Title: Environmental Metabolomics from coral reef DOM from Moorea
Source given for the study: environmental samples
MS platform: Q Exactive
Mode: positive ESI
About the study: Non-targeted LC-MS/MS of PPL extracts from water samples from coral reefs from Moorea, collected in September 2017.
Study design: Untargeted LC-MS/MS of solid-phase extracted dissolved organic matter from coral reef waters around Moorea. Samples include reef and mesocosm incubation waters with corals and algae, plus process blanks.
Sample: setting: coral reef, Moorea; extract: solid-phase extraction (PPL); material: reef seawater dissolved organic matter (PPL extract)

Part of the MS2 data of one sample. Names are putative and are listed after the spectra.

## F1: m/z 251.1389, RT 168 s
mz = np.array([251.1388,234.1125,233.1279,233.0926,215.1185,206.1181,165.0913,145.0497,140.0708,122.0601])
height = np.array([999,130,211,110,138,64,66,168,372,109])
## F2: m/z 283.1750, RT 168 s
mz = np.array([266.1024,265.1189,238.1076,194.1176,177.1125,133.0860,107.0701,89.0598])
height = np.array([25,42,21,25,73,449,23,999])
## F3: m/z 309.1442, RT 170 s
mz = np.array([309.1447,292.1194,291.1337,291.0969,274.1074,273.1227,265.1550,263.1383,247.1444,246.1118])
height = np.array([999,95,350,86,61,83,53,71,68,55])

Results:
F1 (251.1389): Ion formula C13H19N2O3+; adduct and structure open.
Assigned peaks: 122.0601 C7H8NO+ | 140.0708 C7H10NO2+ | 165.0913 C10H13O2+ (loss of C3H6N2O) | 206.1181 C12H16NO2+ (loss of CH3NO) | 215.1185 C13H15N2O+ (loss of 2 H2O) | 233.1279 C13H17N2O2+ (loss of H2O) | 234.1125 C13H16NO3+ (loss of NH3) | 251.1388 C13H19N2O3+ precursor
F2 (283.1750): [M+H]+ of Hexaethylene glycol (C12H26O7); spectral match. OCCOCCOCCOCCOCCOCCO. Class: Organic oxygen compounds > Organooxygen compounds.
Assigned peaks: 89.0598 C4H9O2+ from *CCOCCO | 133.0860 C6H13O3+ from *CCOCCOCCO | 177.1125 C8H17O4+ from *CCOCCOCCOCCO
F3 (309.1442): Ion formula C15H21N2O5+; adduct and structure open.
Assigned peaks: 246.1118 C14H16NO3+ (loss of CH5NO2) | 247.1444 C14H19N2O2+ (loss of CH2O3) | 263.1383 C14H19N2O3+ (loss of CH2O2) | 265.1550 C14H21N2O3+ (loss of CO2) | 273.1227 C15H17N2O3+ (loss of 2 H2O) | 274.1074 C15H16NO4+ (loss of H2O + NH3) | 291.1337 C15H19N2O4+ (loss of H2O) | 309.1447 C15H21N2O5+ precursor
